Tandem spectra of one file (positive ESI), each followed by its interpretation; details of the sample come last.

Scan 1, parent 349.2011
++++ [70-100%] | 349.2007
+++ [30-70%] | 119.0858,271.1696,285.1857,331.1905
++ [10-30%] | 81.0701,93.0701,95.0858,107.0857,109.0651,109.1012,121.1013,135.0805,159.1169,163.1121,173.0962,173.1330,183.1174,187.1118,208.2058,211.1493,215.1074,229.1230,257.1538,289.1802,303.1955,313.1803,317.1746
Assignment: The ion is C20H29O5+. Retention time: 9.1 min.
Annotated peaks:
  349.2007 precursor
  331.1905 C20H27O4+ (H2O lost)
  317.1746 C19H25O4+ (CH4O lost)
  313.1803 C20H25O3+ (2 H2O lost)
  303.1955 C19H27O3+ (CH2O2 lost)
  289.1802 C18H25O3+ (C2H4O2 lost)
  285.1857 C19H25O2+ (CH2O2 + H2O lost)
  271.1696 C18H23O2+ (C2H6O3 lost)
  257.1538 C17H21O2+ (C3H8O3 lost)
  229.1230 C15H17O2+
  215.1074 C14H15O2+
  211.1493 C16H19+
  187.1118 C13H15O+
  183.1174 C14H15+
  173.1330 C13H17+
  173.0962 C12H13O+
  163.1121 C11H15O+
  159.1169 C12H15+
  135.0805 C9H11O+
  121.1013 C9H13+
  119.0858 C9H11+
  109.1012 C8H13+
  109.0651 C7H9O+
  107.0857 C8H11+
  95.0858 C7H11+
  93.0701 C7H9+
  81.0701 C6H9+

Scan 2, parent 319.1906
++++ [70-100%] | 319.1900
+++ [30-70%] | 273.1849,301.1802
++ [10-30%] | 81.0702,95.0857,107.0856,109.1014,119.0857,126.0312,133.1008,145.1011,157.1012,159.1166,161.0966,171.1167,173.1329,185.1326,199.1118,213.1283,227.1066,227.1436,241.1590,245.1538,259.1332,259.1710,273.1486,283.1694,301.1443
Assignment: The ion is C19H27O4+. Retention time: 9.0 min.
Annotated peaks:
  319.1900 precursor
  301.1802 C19H25O3+ (H2O lost)
  283.1694 C19H23O2+ (2 H2O lost)
  273.1849 C18H25O2+ (CH2O2 lost)
  273.1486 C17H21O3+ (C2H6O lost)
  259.1332 C16H19O3+ (C3H8O lost)
  245.1538 C16H21O2+ (C3H6O2 lost)
  241.1590 C17H21O+ (C2H6O3 lost)
  227.1436 C16H19O+ (C3H8O3 lost)
  213.1283 C15H17O+
  199.1118 C14H15O+
  185.1326 C14H17+
  173.1329 C13H17+
  171.1167 C13H15+
  161.0966 C11H13O+
  159.1166 C12H15+
  157.1012 C12H13+
  145.1011 C11H13+
  133.1008 C10H13+
  126.0312 C6H6O3+•
  119.0857 C9H11+
  109.1014 C8H13+
  107.0856 C8H11+
  95.0857 C7H11+
  81.0702 C6H9+

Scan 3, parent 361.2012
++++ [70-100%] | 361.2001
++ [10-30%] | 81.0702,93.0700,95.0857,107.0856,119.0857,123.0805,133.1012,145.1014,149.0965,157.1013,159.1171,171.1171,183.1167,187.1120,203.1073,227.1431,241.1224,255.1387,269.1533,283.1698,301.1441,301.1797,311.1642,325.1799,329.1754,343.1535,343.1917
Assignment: The ion is C21H29O5+. Retention time: 9.0 min.
Annotated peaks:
  361.2001 precursor
  343.1917 C21H27O4+ (H2O lost)
  329.1754 C20H25O4+ (CH4O lost)
  325.1799 C21H25O3+ (2 H2O lost)
  311.1642 C20H23O3+ (CH6O2 lost)
  301.1797 C19H25O3+ (C2H4O2 lost)
  301.1441 C18H21O4+ (C3H8O lost)
  283.1698 C19H23O2+ (C2H6O3 lost)
  269.1533 C18H21O2+ (C3H8O3 lost)
  255.1387 C17H19O2+
  241.1224 C16H17O2+
  227.1431 C16H19O+
  203.1073 C13H15O2+
  187.1120 C13H15O+
  183.1167 C14H15+
  171.1171 C13H15+
  159.1171 C12H15+
  157.1013 C12H13+
  149.0965 C10H13O+
  145.1014 C11H13+
  133.1012 C10H13+
  123.0805 C8H11O+
  119.0857 C9H11+
  107.0856 C8H11+
  95.0857 C7H11+
  93.0700 C7H9+
  81.0702 C6H9+

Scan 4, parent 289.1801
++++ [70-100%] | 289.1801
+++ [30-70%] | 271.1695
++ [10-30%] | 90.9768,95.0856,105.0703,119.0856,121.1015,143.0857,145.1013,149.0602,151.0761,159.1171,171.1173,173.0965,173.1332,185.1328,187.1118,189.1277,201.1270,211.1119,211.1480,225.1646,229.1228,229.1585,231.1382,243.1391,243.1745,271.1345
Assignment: The ion is C18H25O3+. Retention time: 9.0 min.
Annotated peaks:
  289.1801 precursor
  271.1695 C18H23O2+ (H2O lost)
  243.1745 C17H23O+ (CH2O2 lost)
  243.1391 C16H19O2+ (C2H6O lost)
  231.1382 C15H19O2+ (C3H6O lost)
  229.1585 C16H21O+ (C2H4O2 lost)
  229.1228 C15H17O2+ (C3H8O lost)
  225.1646 C17H21+ (CH2O2 + H2O lost)
  211.1480 C16H19+ (C2H6O3 lost)
  211.1119 C15H15O+ (C3H10O2 lost)
  201.1270 C14H17O+ (C4H8O2 lost)
  189.1277 C13H17O+
  187.1118 C13H15O+
  185.1328 C14H17+
  173.1332 C13H17+
  173.0965 C12H13O+
  171.1173 C13H15+
  159.1171 C12H15+
  151.0761 C9H11O2+
  149.0602 C9H9O2+
  145.1013 C11H13+
  143.0857 C11H11+
  121.1015 C9H13+
  119.0856 C9H11+
  105.0703 C8H9+
  95.0856 C7H11+

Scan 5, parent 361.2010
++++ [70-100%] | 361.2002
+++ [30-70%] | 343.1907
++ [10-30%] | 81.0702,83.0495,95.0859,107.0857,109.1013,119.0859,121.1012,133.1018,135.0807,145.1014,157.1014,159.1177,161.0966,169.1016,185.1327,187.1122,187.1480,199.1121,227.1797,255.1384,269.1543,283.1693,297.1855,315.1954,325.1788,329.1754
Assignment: The ion is C21H29O5+. Retention time: 8.9 min.
Annotated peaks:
  361.2002 precursor
  343.1907 C21H27O4+ (H2O lost)
  329.1754 C20H25O4+ (CH4O lost)
  315.1954 C20H27O3+ (CH2O2 lost)
  297.1855 C20H25O2+ (CH2O2 + H2O lost)
  283.1693 C19H23O2+ (C2H6O3 lost)
  269.1543 C18H21O2+ (C3H8O3 lost)
  255.1384 C17H19O2+
  227.1797 C17H23+
  199.1121 C14H15O+
  187.1480 C14H19+
  187.1122 C13H15O+
  185.1327 C14H17+
  169.1016 C13H13+
  161.0966 C11H13O+
  159.1177 C12H15+
  157.1014 C12H13+
  145.1014 C11H13+
  135.0807 C9H11O+
  133.1018 C10H13+
  121.1012 C9H13+
  119.0859 C9H11+
  109.1013 C8H13+
  107.0857 C8H11+
  95.0859 C7H11+
  83.0495 C5H7O+
  81.0702 C6H9+

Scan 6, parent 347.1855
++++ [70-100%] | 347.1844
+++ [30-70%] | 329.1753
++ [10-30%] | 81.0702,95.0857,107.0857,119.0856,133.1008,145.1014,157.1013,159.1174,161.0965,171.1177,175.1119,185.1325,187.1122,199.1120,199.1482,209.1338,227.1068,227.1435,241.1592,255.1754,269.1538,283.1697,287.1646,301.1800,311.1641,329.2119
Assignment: The ion is C20H27O5+. Retention time: 9.1 min.
Annotated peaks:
  347.1844 precursor
  329.1753 C20H25O4+ (H2O lost)
  311.1641 C20H23O3+ (2 H2O lost)
  301.1800 C19H25O3+ (CH2O2 lost)
  287.1646 C18H23O3+ (C2H4O2 lost)
  283.1697 C19H23O2+ (CH2O2 + H2O lost)
  269.1538 C18H21O2+ (C2H6O3 lost)
  255.1754 C18H23O+ (C2H4O4 lost)
  241.1592 C17H21O+
  227.1435 C16H19O+
  227.1068 C15H15O2+
  199.1482 C15H19+
  199.1120 C14H15O+
  187.1122 C13H15O+
  185.1325 C14H17+
  175.1119 C12H15O+
  171.1177 C13H15+
  161.0965 C11H13O+
  159.1174 C12H15+
  157.1013 C12H13+
  145.1014 C11H13+
  133.1008 C10H13+
  119.0856 C9H11+
  107.0857 C8H11+
  95.0857 C7H11+
  81.0702 C6H9+

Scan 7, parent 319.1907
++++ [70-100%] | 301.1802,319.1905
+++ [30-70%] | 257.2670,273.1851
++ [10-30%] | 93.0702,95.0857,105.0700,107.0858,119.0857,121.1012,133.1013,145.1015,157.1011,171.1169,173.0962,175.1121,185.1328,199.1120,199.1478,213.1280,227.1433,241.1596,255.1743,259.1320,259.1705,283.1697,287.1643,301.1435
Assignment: The ion is C19H27O4+. Retention time: 8.9 min.
Annotated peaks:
  319.1905 precursor
  301.1802 C19H25O3+ (H2O lost)
  287.1643 C18H23O3+ (CH4O lost)
  283.1697 C19H23O2+ (2 H2O lost)
  273.1851 C18H25O2+ (CH2O2 lost)
  259.1705 C17H23O2+ (C2H4O2 lost)
  255.1743 C18H23O+ (CH2O2 + H2O lost)
  241.1596 C17H21O+ (C2H6O3 lost)
  227.1433 C16H19O+ (C3H8O3 lost)
  213.1280 C15H17O+
  199.1478 C15H19+
  199.1120 C14H15O+
  185.1328 C14H17+
  175.1121 C12H15O+
  173.0962 C12H13O+
  171.1169 C13H15+
  157.1011 C12H13+
  145.1015 C11H13+
  133.1013 C10H13+
  121.1012 C9H13+
  119.0857 C9H11+
  107.0858 C8H11+
  105.0700 C8H9+
  95.0857 C7H11+
  93.0702 C7H9+

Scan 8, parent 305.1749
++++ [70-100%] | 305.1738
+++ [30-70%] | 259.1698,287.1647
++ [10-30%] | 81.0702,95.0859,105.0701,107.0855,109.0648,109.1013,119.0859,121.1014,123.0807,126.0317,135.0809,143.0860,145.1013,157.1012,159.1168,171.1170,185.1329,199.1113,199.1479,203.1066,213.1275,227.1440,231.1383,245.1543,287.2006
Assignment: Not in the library, but it fragments like parthenolide (C=C1C(=O)OC2C1CCC(C)=CCCC1(C)OC21) offset by +56.0262 = +C3H4O. Formula C18H24O4, [M+H]+. The formula is firmer than the structure. Retention time: 9.0 min.
Annotated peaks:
  305.1738 precursor
  287.1647 C18H23O3+ (H2O lost)
  259.1698 C17H23O2+ (CH2O2 lost)
  245.1543 C16H21O2+ (C2H4O2 lost)
  231.1383 C15H19O2+ (C3H6O2 lost)
  227.1440 C16H19O+ (C2H6O3 lost)
  213.1275 C15H17O+ (C3H8O3 lost)
  203.1066 C13H15O2+
  199.1113 C14H15O+
  185.1329 C14H17+
  171.1170 C13H15+
  159.1168 C12H15+
  157.1012 C12H13+
  145.1013 C11H13+
  143.0860 C11H11+
  135.0809 C9H11O+
  123.0807 C8H11O+
  121.1014 C9H13+
  119.0859 C9H11+
  109.1013 C8H13+
  109.0648 C7H9O+
  107.0855 C8H11+
  105.0701 C8H9+
  95.0859 C7H11+
  81.0702 C6H9+

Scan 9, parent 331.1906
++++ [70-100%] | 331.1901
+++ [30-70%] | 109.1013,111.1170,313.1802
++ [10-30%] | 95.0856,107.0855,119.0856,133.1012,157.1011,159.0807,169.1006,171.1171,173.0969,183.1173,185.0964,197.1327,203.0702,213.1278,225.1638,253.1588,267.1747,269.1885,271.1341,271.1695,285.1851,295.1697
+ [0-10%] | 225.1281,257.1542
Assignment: The ion is C20H27O4+. Retention time: 8.9 min.
Annotated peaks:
  331.1901 precursor
  313.1802 C20H25O3+ (H2O lost)
  295.1697 C20H23O2+ (2 H2O lost)
  285.1851 C19H25O2+ (CH2O2 lost)
  271.1695 C18H23O2+ (C2H4O2 lost)
  271.1341 C17H19O3+ (C3H8O lost)
  267.1747 C19H23O+ (CH2O2 + H2O lost)
  257.1542 C17H21O2+ (C3H6O2 lost)
  253.1588 C18H21O+ (C2H6O3 lost)
  225.1638 C17H21+
  225.1281 C16H17O+
  213.1278 C15H17O+
  203.0702 C12H11O3+
  197.1327 C15H17+
  185.0964 C13H13O+
  183.1173 C14H15+
  173.0969 C12H13O+
  171.1171 C13H15+
  169.1006 C13H13+
  159.0807 C11H11O+
  157.1011 C12H13+
  133.1012 C10H13+
  119.0856 C9H11+
  111.1170 C8H15+
  109.1013 C8H13+
  107.0855 C8H11+
  95.0856 C7H11+

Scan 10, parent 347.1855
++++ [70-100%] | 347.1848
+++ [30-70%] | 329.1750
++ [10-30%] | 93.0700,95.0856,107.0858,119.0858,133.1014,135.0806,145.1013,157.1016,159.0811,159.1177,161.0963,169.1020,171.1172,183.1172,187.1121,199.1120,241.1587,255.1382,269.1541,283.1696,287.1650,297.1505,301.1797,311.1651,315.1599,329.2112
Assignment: The ion is C20H27O5+. Retention time: 8.9 min.
Annotated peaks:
  347.1848 precursor
  329.1750 C20H25O4+ (H2O lost)
  315.1599 C19H23O4+ (CH4O lost)
  311.1651 C20H23O3+ (2 H2O lost)
  301.1797 C19H25O3+ (CH2O2 lost)
  287.1650 C18H23O3+ (C2H4O2 lost)
  283.1696 C19H23O2+ (CH2O2 + H2O lost)
  269.1541 C18H21O2+ (C2H6O3 lost)
  255.1382 C17H19O2+ (C3H8O3 lost)
  241.1587 C17H21O+
  199.1120 C14H15O+
  187.1121 C13H15O+
  183.1172 C14H15+
  171.1172 C13H15+
  169.1020 C13H13+
  161.0963 C11H13O+
  159.1177 C12H15+
  159.0811 C11H11O+
  157.1016 C12H13+
  145.1013 C11H13+
  135.0806 C9H11O+
  133.1014 C10H13+
  119.0858 C9H11+
  107.0858 C8H11+
  95.0856 C7H11+
  93.0700 C7H9+

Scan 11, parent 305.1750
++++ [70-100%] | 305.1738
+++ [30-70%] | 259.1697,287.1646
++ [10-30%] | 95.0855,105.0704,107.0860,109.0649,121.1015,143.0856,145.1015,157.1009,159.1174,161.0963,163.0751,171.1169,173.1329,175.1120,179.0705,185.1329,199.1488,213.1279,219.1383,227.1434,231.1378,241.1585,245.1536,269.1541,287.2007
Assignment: The ion is C18H25O4+. Retention time: 9.1 min.
Annotated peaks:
  305.1738 precursor
  287.1646 C18H23O3+ (H2O lost)
  269.1541 C18H21O2+ (2 H2O lost)
  259.1697 C17H23O2+ (CH2O2 lost)
  245.1536 C16H21O2+ (C2H4O2 lost)
  241.1585 C17H21O+ (CH2O2 + H2O lost)
  231.1378 C15H19O2+ (C3H6O2 lost)
  227.1434 C16H19O+ (C2H6O3 lost)
  219.1383 C14H19O2+ (C4H6O2 lost)
  213.1279 C15H17O+ (C3H8O3 lost)
  199.1488 C15H19+
  185.1329 C14H17+
  179.0705 C10H11O3+
  175.1120 C12H15O+
  173.1329 C13H17+
  171.1169 C13H15+
  163.0751 C10H11O2+
  161.0963 C11H13O+
  159.1174 C12H15+
  157.1009 C12H13+
  145.1015 C11H13+
  143.0856 C11H11+
  121.1015 C9H13+
  109.0649 C7H9O+
  107.0860 C8H11+
  105.0704 C8H9+
  95.0855 C7H11+

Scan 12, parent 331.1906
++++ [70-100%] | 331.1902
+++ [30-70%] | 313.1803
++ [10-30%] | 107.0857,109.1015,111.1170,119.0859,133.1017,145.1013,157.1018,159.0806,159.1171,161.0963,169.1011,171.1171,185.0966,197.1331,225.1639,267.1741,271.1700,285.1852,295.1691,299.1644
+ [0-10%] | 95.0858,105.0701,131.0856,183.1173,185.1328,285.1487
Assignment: The ion is C20H27O4+. Retention time: 9.0 min.
Annotated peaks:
  331.1902 precursor
  313.1803 C20H25O3+ (H2O lost)
  299.1644 C19H23O3+ (CH4O lost)
  295.1691 C20H23O2+ (2 H2O lost)
  285.1852 C19H25O2+ (CH2O2 lost)
  285.1487 C18H21O3+ (C2H6O lost)
  271.1700 C18H23O2+ (C2H4O2 lost)
  267.1741 C19H23O+ (CH2O2 + H2O lost)
  225.1639 C17H21+
  197.1331 C15H17+
  185.1328 C14H17+
  185.0966 C13H13O+
  183.1173 C14H15+
  171.1171 C13H15+
  169.1011 C13H13+
  161.0963 C11H13O+
  159.1171 C12H15+
  159.0806 C11H11O+
  157.1018 C12H13+
  145.1013 C11H13+
  133.1017 C10H13+
  131.0856 C10H11+
  119.0859 C9H11+
  111.1170 C8H15+
  109.1015 C8H13+
  107.0857 C8H11+
  105.0701 C8H9+
  95.0858 C7H11+

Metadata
Source given for the study: environmental samples
Mass spectrometer: Q Exactive
Extract: solid phase extraction (PPL), methanol
Method: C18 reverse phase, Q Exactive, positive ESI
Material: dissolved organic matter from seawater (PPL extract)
Project: Lab ETNP 2017 and 2018
